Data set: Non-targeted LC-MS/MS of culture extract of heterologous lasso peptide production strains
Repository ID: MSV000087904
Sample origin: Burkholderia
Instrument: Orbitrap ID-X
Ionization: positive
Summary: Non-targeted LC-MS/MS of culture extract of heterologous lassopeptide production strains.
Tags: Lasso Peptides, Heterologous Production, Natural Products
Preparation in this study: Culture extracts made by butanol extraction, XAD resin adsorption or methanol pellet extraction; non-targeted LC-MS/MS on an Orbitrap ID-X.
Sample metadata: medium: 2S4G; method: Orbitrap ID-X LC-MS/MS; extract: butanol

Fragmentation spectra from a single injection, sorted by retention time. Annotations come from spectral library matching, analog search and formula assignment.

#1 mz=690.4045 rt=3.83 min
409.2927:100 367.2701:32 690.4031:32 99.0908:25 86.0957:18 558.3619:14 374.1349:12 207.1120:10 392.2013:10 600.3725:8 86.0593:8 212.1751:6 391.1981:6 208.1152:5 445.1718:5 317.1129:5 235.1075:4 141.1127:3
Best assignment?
Unknown.

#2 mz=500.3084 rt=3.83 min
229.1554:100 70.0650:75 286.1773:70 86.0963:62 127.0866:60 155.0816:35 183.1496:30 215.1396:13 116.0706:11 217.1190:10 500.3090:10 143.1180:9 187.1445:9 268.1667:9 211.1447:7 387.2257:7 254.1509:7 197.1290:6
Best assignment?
Likely formula C23H41N5O7 ([M+H]+, ion C23H42N5O7+).
Peak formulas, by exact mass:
- 70.0650 = C4H8N+
- 86.0963 = C5H12N+
- 116.0706 = C5H10NO2+
- 127.0866 = C6H11N2O+
- 143.1180 = C7H15N2O+
- 155.0816 = C7H11N2O2+
- 183.1496 = C10H19N2O+
- 187.1445 = C9H19N2O2+
- 197.1290 = C10H17N2O2+
- 211.1447 = C11H19N2O2+
- 215.1396 = C10H19N2O3+
- 217.1190 = C9H17N2O4+
- 229.1554 = C11H21N2O3+
- 254.1509 = C12H20N3O3+
- 500.3090 = C23H42N5O7+ precursor

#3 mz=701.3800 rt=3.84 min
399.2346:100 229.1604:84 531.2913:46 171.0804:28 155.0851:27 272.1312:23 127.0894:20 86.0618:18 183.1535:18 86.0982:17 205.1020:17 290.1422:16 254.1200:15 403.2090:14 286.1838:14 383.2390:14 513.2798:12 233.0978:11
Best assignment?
Unassigned.

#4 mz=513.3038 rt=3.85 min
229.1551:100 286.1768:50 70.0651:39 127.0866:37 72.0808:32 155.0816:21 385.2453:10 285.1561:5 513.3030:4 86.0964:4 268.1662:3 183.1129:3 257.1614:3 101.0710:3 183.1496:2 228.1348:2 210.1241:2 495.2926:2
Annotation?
Likely formula C23H40N6O7 ([M+H]+, ion C23H41N6O7+).
Peak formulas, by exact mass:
- 70.0651 = C4H8N+
- 72.0808 = C4H10N+
- 127.0866 = C6H11N2O+
- 155.0816 = C7H11N2O2+
- 229.1551 = C11H21N2O3+
- 285.1561 = C12H21N4O4+
- 286.1768 = C13H24N3O4+
- 385.2453 = C18H33N4O5+
- 513.3030 = C23H41N6O7+ precursor

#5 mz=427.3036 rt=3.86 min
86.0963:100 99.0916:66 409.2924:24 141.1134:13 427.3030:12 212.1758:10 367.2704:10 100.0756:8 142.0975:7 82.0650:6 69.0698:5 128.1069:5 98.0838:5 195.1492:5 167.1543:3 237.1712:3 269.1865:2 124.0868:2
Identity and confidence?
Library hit: leupeptin; C20H38N6O4; [M+H]+; CC(=O)NC(CC(C)C)C(=O)NC(CC(C)C)C(=O)NC(C=O)CCCN=C(N)N. No standard was run, so an isomer is possible.
Peak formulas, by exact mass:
- 82.0650 = C5H8N+
- 86.0963 = C5H12N+
- 99.0916 = C5H11N2+
- 100.0756 = C5H10NO+
- 128.1069 = C7H14NO+
- 141.1134 = C6H13N4+
- 142.0975 = C6H12N3O+
- 167.1543 = C10H19N2+
- 195.1492 = C11H19N2O+
- 212.1758 = C11H22N3O+
- 237.1712 = C12H21N4O+
- 269.1865 = C14H25N2O3+
- 367.2704 = C19H35N4O3+ (loss of CH4N2O)
- 409.2924 = C20H37N6O3+ (loss of H2O)
- 427.3030 = C20H39N6O4+ precursor

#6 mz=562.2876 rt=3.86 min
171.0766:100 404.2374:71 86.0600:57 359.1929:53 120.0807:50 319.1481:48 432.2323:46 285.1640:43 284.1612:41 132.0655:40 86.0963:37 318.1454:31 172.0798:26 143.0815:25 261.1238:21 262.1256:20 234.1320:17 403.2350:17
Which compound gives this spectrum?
Likely formula C27H39N5O8 ([M+H]+, ion C27H40N5O8+). Class: Carboxylic acids and derivatives.
Peak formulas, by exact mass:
- 86.0600 = C4H8NO+
- 86.0963 = C5H12N+
- 120.0807 = C8H10N+
- 132.0655 = C5H10NO3+
- 143.0815 = C6H11N2O2+
- 171.0766 = C7H11N2O3+
- 261.1238 = C14H17N2O3+
- 284.1612 = C13H22N3O4+
- 285.1640 = C22H21+
- 318.1454 = C16H20N3O4+
- 319.1481 = C11H21N5O6+•
- 359.1929 = C15H27N4O6+
- 403.2350 = C21H31N4O4+

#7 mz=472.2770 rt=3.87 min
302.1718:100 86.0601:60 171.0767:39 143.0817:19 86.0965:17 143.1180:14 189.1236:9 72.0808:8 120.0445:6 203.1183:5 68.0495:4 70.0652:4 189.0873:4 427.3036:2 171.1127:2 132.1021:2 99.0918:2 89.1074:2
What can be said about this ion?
Likely formula C21H37N5O7 ([M+H]+, ion C21H38N5O7+).
Peak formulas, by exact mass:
- 68.0495 = C4H6N+
- 72.0808 = C4H10N+
- 86.0601 = C4H8NO+
- 86.0965 = C5H12N+
- 120.0445 = C7H6NO+
- 143.0817 = C6H11N2O2+
- 143.1180 = C7H15N2O+
- 171.0767 = C7H11N2O3+
- 189.1236 = C8H17N2O3+
- 203.1183 = C12H15N2O+
- 302.1718 = C13H24N3O5+

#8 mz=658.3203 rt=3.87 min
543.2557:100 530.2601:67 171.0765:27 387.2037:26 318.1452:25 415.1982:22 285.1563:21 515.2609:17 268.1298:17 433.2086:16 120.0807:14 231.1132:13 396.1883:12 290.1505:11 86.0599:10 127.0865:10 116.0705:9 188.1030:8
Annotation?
Likely formula C31H43N7O9 ([M+H]+, ion C31H44N7O9+). Class: Polypeptides.
Peak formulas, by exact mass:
- 86.0599 = C4H8NO+
- 116.0705 = C5H10NO2+
- 120.0807 = C8H10N+
- 127.0865 = C6H11N2O+
- 171.0765 = C7H11N2O3+
- 188.1030 = C7H14N3O3+
- 231.1132 = C13H15N2O2+
- 285.1563 = C12H21N4O4+
- 290.1505 = C15H20N3O3+
- 387.2037 = C20H27N4O4+
- 396.1883 = C17H26N5O6+
- 415.1982 = C21H27N4O5+
- 433.2086 = C21H29N4O6+
- 515.2609 = C25H35N6O6+
- 530.2601 = C26H36N5O7+
- 543.2557 = C26H35N6O7+

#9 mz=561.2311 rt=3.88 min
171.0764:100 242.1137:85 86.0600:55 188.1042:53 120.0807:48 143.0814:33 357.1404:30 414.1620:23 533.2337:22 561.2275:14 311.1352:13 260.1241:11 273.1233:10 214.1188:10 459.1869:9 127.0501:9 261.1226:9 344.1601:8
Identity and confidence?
Likely formula C25H32N6O9 ([M+H]+, ion C25H33N6O9+). Class: Carboxylic acids and derivatives.
Structure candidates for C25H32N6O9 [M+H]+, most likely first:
- CC1NC(=O)CNC(=O)C2CC(O)CN2C(=O)C(Cc2ccccc2)NC(=O)CNC(=O)C(CC(=O)O)NC1=O (in silico): 22%
- none of these: 78%
Peak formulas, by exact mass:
- 86.0600 = C4H8NO+
- 120.0807 = C8H10N+
- 127.0501 = C5H7N2O2+
- 143.0814 = C6H11N2O2+
- 171.0764 = C7H11N2O3+
- 214.1188 = C9H16N3O3+
- 242.1137 = C10H16N3O4+
- 260.1241 = C10H18N3O5+
- 261.1226 = C14H17N2O3+
- 273.1233 = C15H17N2O3+
- 311.1352 = C13H19N4O5+
- 344.1601 = C18H22N3O4+
- 357.1404 = C14H21N4O7+
- 414.1620 = C16H24N5O8+
- 459.1869 = C22H27N4O7+
- 533.2337 = C24H33N6O8+ (loss of CO)
- 561.2275 = C25H33N6O9+ precursor

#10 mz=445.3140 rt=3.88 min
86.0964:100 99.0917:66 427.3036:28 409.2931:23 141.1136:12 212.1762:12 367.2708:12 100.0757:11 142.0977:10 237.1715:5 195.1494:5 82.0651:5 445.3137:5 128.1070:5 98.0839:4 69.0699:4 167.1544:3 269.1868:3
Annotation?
Likely formula C20H40N6O5 ([M+H]+, ion C20H41N6O5+).
Peak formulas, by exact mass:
- 82.0651 = C5H8N+
- 86.0964 = C5H12N+
- 99.0917 = C5H11N2+
- 100.0757 = C5H10NO+
- 128.1070 = C7H14NO+
- 141.1136 = C6H13N4+
- 142.0977 = C6H12N3O+
- 195.1494 = C11H19N2O+
- 212.1762 = C11H22N3O+
- 237.1715 = C12H21N4O+
- 367.2708 = C19H35N4O3+ (loss of CH6N2O2)
- 409.2931 = C20H37N6O3+ (loss of 2 H2O)
- 427.3036 = C20H39N6O4+ (loss of H2O)
- 445.3137 = C20H41N6O5+ precursor

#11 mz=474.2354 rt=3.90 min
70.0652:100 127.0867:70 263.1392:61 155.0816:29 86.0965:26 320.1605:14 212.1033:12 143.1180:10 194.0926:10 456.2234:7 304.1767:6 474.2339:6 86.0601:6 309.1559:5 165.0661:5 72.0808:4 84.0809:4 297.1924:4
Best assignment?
Likely formula C23H31N5O6 ([M+H]+, ion C23H32N5O6+).
Structure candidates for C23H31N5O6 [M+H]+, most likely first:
- NCC(=O)N1CCCC1C(=O)NCC(=O)N1CCCC1C(=O)NC(Cc1ccccc1)C(=O)O (in silico): 19%
- none of these: 81%
Peak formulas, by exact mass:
- 70.0652 = C4H8N+
- 72.0808 = C4H10N+
- 84.0809 = C5H10N+
- 86.0601 = C4H8NO+
- 86.0965 = C5H12N+
- 127.0867 = C6H11N2O+
- 143.1180 = C7H15N2O+
- 155.0816 = C7H11N2O2+
- 165.0661 = C8H9N2O2+
- 194.0926 = C9H12N3O2+
- 212.1033 = C9H14N3O3+
- 263.1392 = C14H19N2O3+
- 297.1924 = C14H25N4O3+
- 309.1559 = C14H21N4O4+
- 320.1605 = C16H22N3O4+
- 456.2234 = C23H30N5O5+ (loss of H2O)
- 474.2339 = C23H32N5O6+ precursor

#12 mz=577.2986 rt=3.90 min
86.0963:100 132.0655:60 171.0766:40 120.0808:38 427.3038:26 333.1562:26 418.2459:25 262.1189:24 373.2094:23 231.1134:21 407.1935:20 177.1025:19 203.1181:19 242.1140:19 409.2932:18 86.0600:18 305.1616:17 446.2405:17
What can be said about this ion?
Likely formula C27H40N6O8 ([M+H]+, ion C27H41N6O8+). Class: Carboxylic acids and derivatives.
Peak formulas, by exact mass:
- 86.0600 = C4H8NO+
- 86.0963 = C5H12N+
- 120.0808 = C8H10N+
- 132.0655 = C5H10NO3+
- 171.0766 = C7H11N2O3+
- 177.1025 = C10H13N2O+
- 203.1181 = C12H15N2O+
- 231.1134 = C13H15N2O2+
- 242.1140 = C10H16N3O4+
- 262.1189 = C13H16N3O3+
- 305.1616 = C15H21N4O3+
- 333.1562 = C16H21N4O4+
- 407.1935 = C19H27N4O6+
- 409.2932 = C20H37N6O3+
- 418.2459 = C21H32N5O4+
- 446.2405 = C22H32N5O5+

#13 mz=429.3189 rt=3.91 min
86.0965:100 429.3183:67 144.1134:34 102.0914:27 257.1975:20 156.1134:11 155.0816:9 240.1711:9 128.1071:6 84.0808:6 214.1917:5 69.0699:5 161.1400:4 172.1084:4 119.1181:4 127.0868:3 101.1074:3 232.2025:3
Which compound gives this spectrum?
Likely formula C20H40N6O4 ([M+H]+, ion C20H41N6O4+).
Structure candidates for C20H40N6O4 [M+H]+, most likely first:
- Acetyl-leucyl-leucyl-argininol, CC(=O)NC(CC(C)C)C(=O)NC(CC(C)C)C(=O)NC(CO)CCCNC(=N)N: 19%
- Acetyl-leucyl-isoleucyl-argininol, CCC(C)C(NC(=O)C(CC(C)C)NC(C)=O)C(=O)NC(CO)CCCNC(=N)N: 10%
- none of these: 71%
Peak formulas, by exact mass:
- 69.0699 = C5H9+
- 84.0808 = C5H10N+
- 86.0965 = C5H12N+
- 102.0914 = C5H12NO+
- 128.1071 = C7H14NO+
- 144.1134 = C6H14N3O+
- 155.0816 = C7H11N2O2+
- 156.1134 = C7H14N3O+
- 161.1400 = C6H17N4O+
- 214.1917 = C11H24N3O+
- 240.1711 = C12H22N3O2+
- 257.1975 = C12H25N4O2+
- 429.3183 = C20H41N6O4+ precursor

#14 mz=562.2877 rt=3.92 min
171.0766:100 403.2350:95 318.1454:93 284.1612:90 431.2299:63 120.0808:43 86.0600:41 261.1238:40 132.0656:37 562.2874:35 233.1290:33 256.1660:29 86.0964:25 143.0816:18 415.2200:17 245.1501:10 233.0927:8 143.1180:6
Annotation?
Likely formula C27H39N5O8 ([M+H]+, ion C27H40N5O8+).
Peak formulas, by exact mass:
- 86.0600 = C4H8NO+
- 86.0964 = C5H12N+
- 120.0808 = C8H10N+
- 132.0656 = C5H10NO3+
- 143.0816 = C6H11N2O2+
- 143.1180 = C7H15N2O+
- 171.0766 = C7H11N2O3+
- 233.0927 = C12H13N2O3+
- 233.1290 = C13H17N2O2+
- 245.1501 = C11H21N2O4+
- 256.1660 = C12H22N3O3+
- 261.1238 = C14H17N2O3+
- 284.1612 = C13H22N3O4+
- 318.1454 = C16H20N3O4+
- 403.2350 = C21H31N4O4+
- 415.2200 = C18H31N4O7+
- 431.2299 = C22H31N4O5+
- 562.2874 = C27H40N5O8+ precursor

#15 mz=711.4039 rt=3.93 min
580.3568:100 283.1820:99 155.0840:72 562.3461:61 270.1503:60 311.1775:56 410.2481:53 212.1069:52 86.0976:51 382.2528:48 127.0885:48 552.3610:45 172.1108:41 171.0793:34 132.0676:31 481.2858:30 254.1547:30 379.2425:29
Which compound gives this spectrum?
Not annotated.

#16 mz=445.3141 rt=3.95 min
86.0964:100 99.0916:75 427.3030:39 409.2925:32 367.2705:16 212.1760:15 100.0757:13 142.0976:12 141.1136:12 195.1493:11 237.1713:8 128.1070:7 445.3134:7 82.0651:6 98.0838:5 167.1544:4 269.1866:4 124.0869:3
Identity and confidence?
Likely formula C20H40N6O5 ([M+H]+, ion C20H41N6O5+). Class: Carboxylic acids and derivatives.
Peak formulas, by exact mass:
- 82.0651 = C5H8N+
- 86.0964 = C5H12N+
- 99.0916 = C5H11N2+
- 100.0757 = C5H10NO+
- 128.1070 = C7H14NO+
- 141.1136 = C6H13N4+
- 142.0976 = C6H12N3O+
- 167.1544 = C10H19N2+
- 195.1493 = C11H19N2O+
- 212.1760 = C11H22N3O+
- 237.1713 = C12H21N4O+
- 367.2705 = C19H35N4O3+ (loss of CH6N2O2)
- 409.2925 = C20H37N6O3+ (loss of 2 H2O)
- 427.3030 = C20H39N6O4+ (loss of H2O)
- 445.3134 = C20H41N6O5+ precursor

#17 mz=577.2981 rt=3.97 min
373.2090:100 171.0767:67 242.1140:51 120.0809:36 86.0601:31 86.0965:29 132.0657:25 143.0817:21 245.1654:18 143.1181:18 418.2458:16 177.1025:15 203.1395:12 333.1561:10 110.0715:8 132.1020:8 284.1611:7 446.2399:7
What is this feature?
Likely formula C27H40N6O8 ([M+H]+, ion C27H41N6O8+).
Peak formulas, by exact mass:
- 86.0601 = C4H8NO+
- 86.0965 = C5H12N+
- 110.0715 = C5H8N3+
- 120.0809 = C8H10N+
- 132.0657 = C5H10NO3+
- 132.1020 = C6H14NO2+
- 143.0817 = C6H11N2O2+
- 143.1181 = C7H15N2O+
- 171.0767 = C7H11N2O3+
- 177.1025 = C10H13N2O+
- 203.1395 = C9H19N2O3+
- 242.1140 = C10H16N3O4+
- 245.1654 = C15H21N2O+
- 284.1611 = C13H22N3O4+
- 333.1561 = C16H21N4O4+
- 373.2090 = C16H29N4O6+
- 418.2458 = C21H32N5O4+
- 446.2399 = C22H32N5O5+

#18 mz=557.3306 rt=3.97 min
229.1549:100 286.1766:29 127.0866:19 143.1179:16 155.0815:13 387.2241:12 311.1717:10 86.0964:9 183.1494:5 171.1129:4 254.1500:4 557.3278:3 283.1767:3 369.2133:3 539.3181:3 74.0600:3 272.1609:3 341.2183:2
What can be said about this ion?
Likely formula C25H44N6O8 ([M+H]+, ion C25H45N6O8+).
Peak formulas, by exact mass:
- 86.0964 = C5H12N+
- 127.0866 = C6H11N2O+
- 143.1179 = C7H15N2O+
- 155.0815 = C7H11N2O2+
- 171.1129 = C8H15N2O2+
- 183.1494 = C10H19N2O+
- 229.1549 = C11H21N2O3+
- 286.1766 = C13H24N3O4+
- 311.1717 = C14H23N4O4+
- 387.2241 = C17H31N4O6+
- 557.3278 = C25H45N6O8+ precursor

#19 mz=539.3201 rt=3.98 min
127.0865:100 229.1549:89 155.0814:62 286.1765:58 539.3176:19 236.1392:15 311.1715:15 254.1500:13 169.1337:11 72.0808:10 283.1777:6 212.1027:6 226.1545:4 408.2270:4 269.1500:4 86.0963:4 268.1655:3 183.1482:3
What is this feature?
Likely formula C25H42N6O7 ([M+H]+, ion C25H43N6O7+). Class: Polypeptides.
Peak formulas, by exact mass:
- 72.0808 = C4H10N+
- 127.0865 = C6H11N2O+
- 155.0814 = C7H11N2O2+
- 169.1337 = C9H17N2O+
- 212.1027 = C9H14N3O3+
- 226.1545 = C11H20N3O2+
- 229.1549 = C11H21N2O3+
- 236.1392 = C12H18N3O2+
- 254.1500 = C12H20N3O3+
- 286.1765 = C13H24N3O4+
- 311.1715 = C14H23N4O4+
- 539.3176 = C25H43N6O7+ precursor

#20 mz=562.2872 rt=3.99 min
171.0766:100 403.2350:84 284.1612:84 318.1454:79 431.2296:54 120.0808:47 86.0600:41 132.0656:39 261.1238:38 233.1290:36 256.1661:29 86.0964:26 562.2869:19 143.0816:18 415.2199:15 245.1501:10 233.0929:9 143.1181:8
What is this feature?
Likely formula C27H39N5O8 ([M+H]+, ion C27H40N5O8+).
Peak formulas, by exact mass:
- 86.0600 = C4H8NO+
- 86.0964 = C5H12N+
- 120.0808 = C8H10N+
- 132.0656 = C5H10NO3+
- 143.0816 = C6H11N2O2+
- 143.1181 = C7H15N2O+
- 171.0766 = C7H11N2O3+
- 233.0929 = C12H13N2O3+
- 233.1290 = C13H17N2O2+
- 245.1501 = C11H21N2O4+
- 256.1661 = C12H22N3O3+
- 261.1238 = C14H17N2O3+
- 284.1612 = C13H22N3O4+
- 318.1454 = C16H20N3O4+
- 403.2350 = C21H31N4O4+
- 415.2199 = C18H31N4O7+
- 431.2296 = C22H31N4O5+
- 562.2869 = C27H40N5O8+ precursor

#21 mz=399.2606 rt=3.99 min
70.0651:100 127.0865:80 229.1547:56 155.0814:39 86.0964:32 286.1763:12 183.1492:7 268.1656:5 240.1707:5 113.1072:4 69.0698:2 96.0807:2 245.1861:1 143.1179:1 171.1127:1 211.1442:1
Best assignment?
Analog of diprotin A (CCC(C)C(N)C(=O)N1CCCC1C(=O)NC(C(=O)O)C(C)CC); mass difference +57.0215, +C2H3NO. So [M+H]+ of C19H34N4O5. Treat the relationship as a lead only.
Peak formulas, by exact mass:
- 69.0698 = C5H9+
- 70.0651 = C4H8N+
- 86.0964 = C5H12N+
- 127.0865 = C6H11N2O+
- 143.1179 = C7H15N2O+
- 155.0814 = C7H11N2O2+
- 183.1492 = C10H19N2O+
- 211.1442 = C11H19N2O2+
- 229.1547 = C11H21N2O3+
- 240.1707 = C12H22N3O2+
- 268.1656 = C13H22N3O3+
- 286.1763 = C13H24N3O4+

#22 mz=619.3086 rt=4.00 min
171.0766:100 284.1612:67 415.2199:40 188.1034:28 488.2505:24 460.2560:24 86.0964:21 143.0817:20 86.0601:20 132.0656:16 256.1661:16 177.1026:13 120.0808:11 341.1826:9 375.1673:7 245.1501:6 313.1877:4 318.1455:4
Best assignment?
Likely formula C29H42N6O9 ([M+H]+, ion C29H43N6O9+). Class: Carboxylic acids and derivatives.
Structure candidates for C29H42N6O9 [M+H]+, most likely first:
- CC(C)CC(NC(=O)CNC(=O)C1CC(O)CN1C(=O)C(Cc1ccccc1)NC(=O)CN)C(=O)N1CC(O)CC1C(=O)O (in silico): 12%
- CCC(C)C(NC(=O)CNC(=O)C1CC(O)CN1C(=O)C(Cc1ccccc1)NC(=O)CN)C(=O)N1CC(O)CC1C(=O)O (in silico): 3%
- none of these: 85%
Peak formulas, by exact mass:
- 86.0601 = C4H8NO+
- 86.0964 = C5H12N+
- 120.0808 = C8H10N+
- 132.0656 = C5H10NO3+
- 143.0817 = C6H11N2O2+
- 171.0766 = C7H11N2O3+
- 177.1026 = C10H13N2O+
- 188.1034 = C7H14N3O3+
- 256.1661 = C12H22N3O3+
- 284.1612 = C13H22N3O4+
- 313.1877 = C14H25N4O4+
- 341.1826 = C15H25N4O5+
- 375.1673 = C18H23N4O5+
- 415.2199 = C18H31N4O7+
- 488.2505 = C24H34N5O6+

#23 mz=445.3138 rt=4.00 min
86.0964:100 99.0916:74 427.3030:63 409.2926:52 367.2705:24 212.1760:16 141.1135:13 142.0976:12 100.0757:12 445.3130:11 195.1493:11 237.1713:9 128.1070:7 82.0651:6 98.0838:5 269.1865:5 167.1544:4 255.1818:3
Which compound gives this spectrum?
Likely formula C20H40N6O5 ([M+H]+, ion C20H41N6O5+).
Peak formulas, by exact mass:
- 82.0651 = C5H8N+
- 86.0964 = C5H12N+
- 99.0916 = C5H11N2+
- 100.0757 = C5H10NO+
- 128.1070 = C7H14NO+
- 141.1135 = C6H13N4+
- 142.0976 = C6H12N3O+
- 167.1544 = C10H19N2+
- 195.1493 = C11H19N2O+
- 212.1760 = C11H22N3O+
- 237.1713 = C12H21N4O+
- 269.1865 = C14H25N2O3+
- 367.2705 = C19H35N4O3+ (loss of CH6N2O2)
- 409.2926 = C20H37N6O3+ (loss of 2 H2O)
- 427.3030 = C20H39N6O4+ (loss of H2O)
- 445.3130 = C20H41N6O5+ precursor

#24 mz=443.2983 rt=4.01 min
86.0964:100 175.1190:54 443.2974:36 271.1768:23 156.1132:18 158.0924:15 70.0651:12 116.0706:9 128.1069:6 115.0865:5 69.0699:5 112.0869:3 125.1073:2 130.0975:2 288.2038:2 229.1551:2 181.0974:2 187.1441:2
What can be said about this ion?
Likely formula C20H38N6O5 ([M+H]+, ion C20H39N6O5+).
Structure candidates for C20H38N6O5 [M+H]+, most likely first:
- Leupeptin acid, CC(=O)NC(CC(C)C)C(=O)NC(CC(C)C)C(=O)NC(CCCN=C(N)N)C(=O)O: 30%
- none of these: 70%
Peak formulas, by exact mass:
- 69.0699 = C5H9+
- 70.0651 = C4H8N+
- 86.0964 = C5H12N+
- 115.0865 = C5H11N2O+
- 116.0706 = C5H10NO2+
- 128.1069 = C7H14NO+
- 156.1132 = C7H14N3O+
- 158.0924 = C6H12N3O2+
- 175.1190 = C6H15N4O2+
- 271.1768 = C12H23N4O3+
- 443.2974 = C20H39N6O5+ precursor

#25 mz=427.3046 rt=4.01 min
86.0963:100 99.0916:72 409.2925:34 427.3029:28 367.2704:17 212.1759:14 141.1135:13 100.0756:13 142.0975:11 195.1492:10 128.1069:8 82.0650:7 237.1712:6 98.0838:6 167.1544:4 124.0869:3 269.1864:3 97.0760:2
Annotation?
[M+H]+, C20H38N6O4, C(CC(C)C)(NC(=O)C(CC(C)C)NC(C)=O)C(=O)NC(C=O)CCCN=C(N)N, leupeptin [level 2] Stereochemistry is not determined. May be an in-source fragment of 23.
Peak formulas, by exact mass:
- 82.0650 = C5H8N+
- 86.0963 = C5H12N+
- 99.0916 = C5H11N2+
- 100.0756 = C5H10NO+
- 128.1069 = C7H14NO+
- 141.1135 = C6H13N4+
- 142.0975 = C6H12N3O+
- 167.1544 = C10H19N2+
- 195.1492 = C11H19N2O+
- 212.1759 = C11H22N3O+
- 237.1712 = C12H21N4O+
- 269.1864 = C14H25N2O3+
- 367.2704 = C19H35N4O3+ (loss of CH4N2O)
- 409.2925 = C20H37N6O3+ (loss of H2O)
- 427.3029 = C20H39N6O4+ precursor

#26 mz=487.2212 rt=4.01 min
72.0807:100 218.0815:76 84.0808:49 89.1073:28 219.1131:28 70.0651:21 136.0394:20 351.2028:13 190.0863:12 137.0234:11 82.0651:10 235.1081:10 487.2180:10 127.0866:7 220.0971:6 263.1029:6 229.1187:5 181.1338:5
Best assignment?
Likely formula C24H30N4O7 ([M+H]+, ion C24H31N4O7+). Class: Benzene and substituted derivatives.
Peak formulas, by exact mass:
- 70.0651 = C4H8N+
- 72.0807 = C4H10N+
- 82.0651 = C5H8N+
- 84.0808 = C5H10N+
- 89.1073 = C4H13N2+
- 127.0866 = C6H11N2O+
- 136.0394 = C7H6NO2+
- 137.0234 = C7H5O3+
- 181.1338 = C10H17N2O+
- 190.0863 = C11H12NO2+
- 218.0815 = C12H12NO3+
- 219.1131 = C12H15N2O2+
- 220.0971 = C12H14NO3+
- 229.1187 = C10H17N2O4+
- 235.1081 = C12H15N2O3+
- 263.1029 = C13H15N2O4+
- 351.2028 = C17H27N4O4+
- 487.2180 = C24H31N4O7+ precursor

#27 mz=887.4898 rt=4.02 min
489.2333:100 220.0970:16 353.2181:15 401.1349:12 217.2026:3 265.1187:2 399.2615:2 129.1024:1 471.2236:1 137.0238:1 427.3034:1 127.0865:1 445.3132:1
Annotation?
Unknown.

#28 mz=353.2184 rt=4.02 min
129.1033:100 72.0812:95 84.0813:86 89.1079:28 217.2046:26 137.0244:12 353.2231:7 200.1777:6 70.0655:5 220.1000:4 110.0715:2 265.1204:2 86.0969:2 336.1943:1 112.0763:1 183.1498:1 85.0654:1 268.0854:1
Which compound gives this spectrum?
Likely formula C17H28N4O4 ([M+H]+, ion C17H29N4O4+).
Structure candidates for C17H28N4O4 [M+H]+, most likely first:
- NCCCCNC(=O)C(N)CCCCNC(=O)c1cccc(O)c1O (in silico): 13%
- none of these: 87%
Peak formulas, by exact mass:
- 70.0655 = C4H8N+
- 72.0812 = C4H10N+
- 84.0813 = C5H10N+
- 89.1079 = C4H13N2+
- 129.1033 = C6H13N2O+

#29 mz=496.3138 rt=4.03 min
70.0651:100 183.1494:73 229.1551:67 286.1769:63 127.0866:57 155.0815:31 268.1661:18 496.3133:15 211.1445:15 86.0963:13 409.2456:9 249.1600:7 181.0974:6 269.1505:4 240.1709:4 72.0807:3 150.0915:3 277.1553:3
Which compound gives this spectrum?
Likely formula C24H41N5O6 ([M+H]+, ion C24H42N5O6+).
Peak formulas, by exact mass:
- 70.0651 = C4H8N+
- 86.0963 = C5H12N+
- 127.0866 = C6H11N2O+
- 155.0815 = C7H11N2O2+
- 181.0974 = C9H13N2O2+
- 183.1494 = C10H19N2O+
- 211.1445 = C11H19N2O2+
- 229.1551 = C11H21N2O3+
- 249.1600 = C14H21N2O2+
- 268.1661 = C13H22N3O3+
- 269.1505 = C13H21N2O4+
- 286.1769 = C13H24N3O4+
- 409.2456 = C20H33N4O5+ (loss of C4H9NO)
- 496.3133 = C24H42N5O6+ precursor
